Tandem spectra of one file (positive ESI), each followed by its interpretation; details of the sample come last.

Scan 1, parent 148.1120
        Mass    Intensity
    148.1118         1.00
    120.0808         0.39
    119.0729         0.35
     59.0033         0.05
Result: C10H14N+; most likely C10H13N as [M+H]+. No structure assigned. RT = 18.2 min.
Structure candidates for C10H13N [M+H]+, most likely first: N-(2-ethyl-3-methylphenyl)methanimine, C=Nc1cccc(C)c1CC 12%; 1-(4-ethylphenyl)aziridine, CCc1ccc(N2CC2)cc1 12%; 5-ethyl-2,3-dihydro-1H-indole, CCc1ccc2c(c1)CCN2 5%; something else 71%
Peak assignments: 119.0729 C8H9N+•; 120.0808 C8H10N+ loss of C2H4; 148.1118 precursor

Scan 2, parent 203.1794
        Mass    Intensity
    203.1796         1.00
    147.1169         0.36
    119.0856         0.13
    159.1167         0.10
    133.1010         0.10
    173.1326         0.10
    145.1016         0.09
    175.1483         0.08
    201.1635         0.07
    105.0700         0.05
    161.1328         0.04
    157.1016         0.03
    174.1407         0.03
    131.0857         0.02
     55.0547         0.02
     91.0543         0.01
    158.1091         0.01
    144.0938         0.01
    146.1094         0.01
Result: Composition C15H23+; not identified further. RT = 18.2 min.
Peak assignments: 55.0547 C4H7+; 105.0700 C8H9+ loss of C7H14; 119.0856 C9H11+ loss of C6H12; 131.0857 C10H11+ loss of C5H12; 133.1010 C10H13+ loss of C5H10; 145.1016 C11H13+ loss of C4H10; 147.1169 C11H15+ loss of C4H8; 159.1167 C12H15+ loss of C3H8; 161.1328 C12H17+ loss of C3H6; 173.1326 C13H17+ loss of C2H6; 175.1483 C13H19+ loss of C2H4; 203.1796 precursor

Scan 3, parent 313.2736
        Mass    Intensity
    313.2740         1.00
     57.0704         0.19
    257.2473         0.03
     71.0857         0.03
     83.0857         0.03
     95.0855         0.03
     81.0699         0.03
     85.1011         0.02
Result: Composition C19H37O3+; not identified further. Likely class: Glycerolipids. RT = 17.9 min.
Peak assignments: 57.0704 C4H9+; 71.0857 C5H11+; 81.0699 C6H9+; 83.0857 C6H11+; 85.1011 C6H13+; 95.0855 C7H11+; 257.2473 C16H33O2+ loss of C3H4O; 313.2740 precursor

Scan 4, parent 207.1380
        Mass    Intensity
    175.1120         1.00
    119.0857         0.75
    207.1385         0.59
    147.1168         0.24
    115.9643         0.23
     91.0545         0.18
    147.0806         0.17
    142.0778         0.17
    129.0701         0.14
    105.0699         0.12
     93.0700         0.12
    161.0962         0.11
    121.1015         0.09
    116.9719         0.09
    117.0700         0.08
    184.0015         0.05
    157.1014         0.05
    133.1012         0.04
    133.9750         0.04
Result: Composition C13H19O2+; not identified further. RT = 17.9 min.
Peak assignments: 91.0545 C7H7+; 93.0700 C7H9+; 105.0699 C8H9+; 117.0700 C9H9+ loss of C4H10O2; 119.0857 C9H11+ loss of C4H8O2; 121.1015 C9H13+ loss of C4H6O2; 129.0701 C10H9+ loss of C3H10O2; 133.1012 C10H13+ loss of C3H6O2; 142.0778 C11H10+•; 147.0806 C10H11O+ loss of C3H8O; 147.1168 C11H15+ loss of C2H4O2; 157.1014 C12H13+ loss of CH6O2; 161.0962 C11H13O+ loss of C2H6O; 175.1120 C12H15O+ loss of CH4O; 207.1385 precursor

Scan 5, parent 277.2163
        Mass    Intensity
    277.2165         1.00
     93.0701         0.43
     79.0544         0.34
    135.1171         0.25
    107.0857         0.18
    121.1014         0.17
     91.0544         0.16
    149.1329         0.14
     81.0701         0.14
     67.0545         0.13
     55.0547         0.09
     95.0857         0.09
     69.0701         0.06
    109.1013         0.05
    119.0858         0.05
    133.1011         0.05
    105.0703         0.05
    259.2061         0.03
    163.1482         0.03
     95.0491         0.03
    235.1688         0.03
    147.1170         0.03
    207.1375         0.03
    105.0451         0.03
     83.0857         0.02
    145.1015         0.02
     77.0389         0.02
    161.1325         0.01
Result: [M+H-H2O]+ of FA 18:3;O, C18H30O3; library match, given at the level the spectrum supports. RT = 17.8 min.
Peak assignments: 55.0547 C4H7+; 67.0545 C5H7+; 69.0701 C5H9+; 79.0544 C6H7+; 81.0701 C6H9+; 83.0857 C6H11+; 91.0544 C7H7+; 93.0701 C7H9+; 95.0491 C6H7O+; 95.0857 C7H11+; 105.0703 C8H9+; 107.0857 C8H11+; 109.1013 C8H13+; 119.0858 C9H11+; 121.1014 C9H13+; 133.1011 C10H13+; 135.1171 C10H15+; 145.1015 C11H13+; 147.1170 C11H15+; 149.1329 C11H17+; 161.1325 C12H17+; 163.1482 C12H19+; 235.1688 C15H23O2+ loss of C3H6; 259.2061 C18H27O+ loss of H2O; 277.2165 precursor

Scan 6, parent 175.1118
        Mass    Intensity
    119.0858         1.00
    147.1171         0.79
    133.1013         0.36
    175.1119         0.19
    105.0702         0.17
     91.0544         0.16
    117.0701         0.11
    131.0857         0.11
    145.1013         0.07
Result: Composition C12H15O+; not identified further. RT = 17.9 min.
Peak assignments: 91.0544 C7H7+ loss of C5H8O; 105.0702 C8H9+ loss of C4H6O; 117.0701 C9H9+ loss of C3H6O; 119.0858 C9H11+ loss of C3H4O; 131.0857 C10H11+ loss of C2H4O; 133.1013 C10H13+ loss of C2H2O; 145.1013 C11H13+ loss of CH2O; 147.1171 C11H15+ loss of CO; 175.1119 precursor

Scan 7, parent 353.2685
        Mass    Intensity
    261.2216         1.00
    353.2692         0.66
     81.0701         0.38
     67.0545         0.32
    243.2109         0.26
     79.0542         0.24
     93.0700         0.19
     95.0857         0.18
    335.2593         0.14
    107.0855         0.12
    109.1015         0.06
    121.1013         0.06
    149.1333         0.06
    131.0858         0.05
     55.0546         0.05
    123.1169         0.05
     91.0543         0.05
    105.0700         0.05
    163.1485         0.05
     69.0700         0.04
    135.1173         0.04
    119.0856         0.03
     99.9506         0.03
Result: Composition C21H37O4+; not identified further. RT = 18.0 min.
Peak assignments: 55.0546 C4H7+; 67.0545 C5H7+; 69.0700 C5H9+; 79.0542 C6H7+; 81.0701 C6H9+; 91.0543 C7H7+; 93.0700 C7H9+; 95.0857 C7H11+; 105.0700 C8H9+; 107.0855 C8H11+; 109.1015 C8H13+; 121.1013 C9H13+; 123.1169 C9H15+; 131.0858 C10H11+; 149.1333 C11H17+; 163.1485 C12H19+; 243.2109 C18H27+; 261.2216 C18H29O+ loss of C3H8O3; 335.2593 C21H35O3+ loss of H2O; 353.2692 precursor

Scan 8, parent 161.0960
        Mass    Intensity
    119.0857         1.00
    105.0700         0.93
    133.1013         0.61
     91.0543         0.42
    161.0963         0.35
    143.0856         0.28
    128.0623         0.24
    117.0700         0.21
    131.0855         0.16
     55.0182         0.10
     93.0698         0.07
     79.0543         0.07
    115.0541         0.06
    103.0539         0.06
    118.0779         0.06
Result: Composition C11H13O+; not identified further. RT = 18.2 min.
Peak assignments: 55.0182 C3H3O+; 79.0543 C6H7+ loss of C5H6O; 91.0543 C7H7+ loss of C4H6O; 93.0698 C7H9+ loss of C4H4O; 103.0539 C8H7+ loss of C3H6O; 105.0700 C8H9+ loss of C3H4O; 115.0541 C9H7+ loss of C2H6O; 117.0700 C9H9+ loss of C2H4O; 119.0857 C9H11+ loss of C2H2O; 128.0623 C10H8+•; 131.0855 C10H11+ loss of CH2O; 133.1013 C10H13+ loss of CO; 143.0856 C11H11+ loss of H2O; 161.0963 precursor

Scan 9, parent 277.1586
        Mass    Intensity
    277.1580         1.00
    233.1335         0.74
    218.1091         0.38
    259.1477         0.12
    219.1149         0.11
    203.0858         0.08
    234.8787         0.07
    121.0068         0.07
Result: Composition C20H21O+; not identified further. RT = 18.2 min.
Peak assignments: 203.0858 C16H11+ loss of C4H10O; 218.1091 C17H14+•; 233.1335 C18H17+ loss of C2H4O; 259.1477 C20H19+ loss of H2O; 277.1580 precursor

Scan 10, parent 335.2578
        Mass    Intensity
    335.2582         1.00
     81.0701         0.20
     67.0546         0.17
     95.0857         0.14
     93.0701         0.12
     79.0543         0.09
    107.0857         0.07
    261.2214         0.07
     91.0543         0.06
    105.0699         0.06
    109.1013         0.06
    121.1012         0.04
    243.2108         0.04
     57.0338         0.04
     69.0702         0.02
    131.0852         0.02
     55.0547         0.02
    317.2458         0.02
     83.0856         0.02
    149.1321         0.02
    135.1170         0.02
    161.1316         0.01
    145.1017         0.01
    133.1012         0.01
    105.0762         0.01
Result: Composition C21H35O3+; not identified further. RT = 17.9 min.
Peak assignments: 55.0547 C4H7+; 57.0338 C3H5O+; 67.0546 C5H7+; 69.0702 C5H9+; 79.0543 C6H7+; 81.0701 C6H9+; 83.0856 C6H11+; 91.0543 C7H7+; 93.0701 C7H9+; 95.0857 C7H11+; 105.0699 C8H9+; 107.0857 C8H11+; 109.1013 C8H13+; 121.1012 C9H13+; 131.0852 C10H11+; 133.1012 C10H13+; 135.1170 C10H15+; 145.1017 C11H13+; 149.1321 C11H17+; 243.2108 C18H27+ loss of C3H8O3; 261.2214 C18H29O+ loss of C3H6O2; 335.2582 precursor

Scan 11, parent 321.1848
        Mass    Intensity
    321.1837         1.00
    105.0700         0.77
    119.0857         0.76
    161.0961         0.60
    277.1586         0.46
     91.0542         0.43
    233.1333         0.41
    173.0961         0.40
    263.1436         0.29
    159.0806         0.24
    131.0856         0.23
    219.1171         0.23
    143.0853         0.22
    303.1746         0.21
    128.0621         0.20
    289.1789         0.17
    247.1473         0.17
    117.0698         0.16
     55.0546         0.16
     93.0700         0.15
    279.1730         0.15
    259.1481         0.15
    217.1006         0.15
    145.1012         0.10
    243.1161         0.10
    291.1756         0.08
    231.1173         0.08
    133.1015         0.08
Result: Composition C22H25O2+; not identified further. RT = 18.1 min.
Peak assignments: 55.0546 C4H7+; 91.0542 C7H7+; 93.0700 C7H9+; 105.0700 C8H9+; 117.0698 C9H9+; 119.0857 C9H11+; 128.0621 C10H8+•; 131.0856 C10H11+; 133.1015 C10H13+; 143.0853 C11H11+; 145.1012 C11H13+; 159.0806 C11H11O+; 161.0961 C11H13O+; 173.0961 C12H13O+; 217.1006 C17H13+; 219.1171 C17H15+; 231.1173 C18H15+ loss of C4H10O2; 233.1333 C18H17+ loss of C4H8O2; 259.1481 C20H19+ loss of C2H6O2; 263.1436 C19H19O+ loss of C3H6O; 277.1586 C20H21O+ loss of C2H4O; 291.1756 C21H23O+ loss of CH2O; 303.1746 C22H23O+ loss of H2O; 321.1837 precursor

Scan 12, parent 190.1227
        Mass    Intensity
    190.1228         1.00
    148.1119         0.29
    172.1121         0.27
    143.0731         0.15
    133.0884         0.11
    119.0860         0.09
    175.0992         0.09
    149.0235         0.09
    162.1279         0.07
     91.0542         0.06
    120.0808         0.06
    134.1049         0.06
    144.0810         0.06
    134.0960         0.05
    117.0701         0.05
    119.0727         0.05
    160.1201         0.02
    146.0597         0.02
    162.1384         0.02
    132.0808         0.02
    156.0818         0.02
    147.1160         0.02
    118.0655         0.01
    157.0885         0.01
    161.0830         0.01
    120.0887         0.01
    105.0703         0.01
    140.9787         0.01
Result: C12H16NO+; most likely C12H15NO as [M+H]+. No structure assigned. RT = 18.0 min.
Peak assignments: 91.0542 C7H7+ loss of C5H9NO; 117.0701 C9H9+ loss of C3H7NO; 118.0655 C8H8N+ loss of C4H8O; 119.0727 C8H9N+•; 119.0860 C9H11+ loss of C3H5NO; 120.0808 C8H10N+ loss of C4H6O; 132.0808 C9H10N+ loss of C3H6O; 134.0960 C9H12N+ loss of C3H4O; 143.0731 C10H9N+•; 144.0810 C10H10N+ loss of C2H6O; 146.0597 C9H8NO+ loss of C3H8; 148.1119 C10H14N+ loss of C2H2O; 156.0818 C11H10N+ loss of CH6O; 162.1279 C11H16N+ loss of CO; 172.1121 C12H14N+ loss of H2O; 175.0992 C11H13NO+•; 190.1228 precursor

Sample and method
Organism or sample type: Camellia sinensis
Mass spectrometer: Thermo Q-Exactive Focus
Study design: Chemical diversity of Chinese dark teas of different types, brands and storage ages was profiled by LC-MS. Metabolites shared between the teas and fungi isolated from them were compared.
Time: 6 years storage
Treatment: Pu-erh tea
Factory: Yunnan Menghai Tea Factory
Material: dark tea leaves
Study: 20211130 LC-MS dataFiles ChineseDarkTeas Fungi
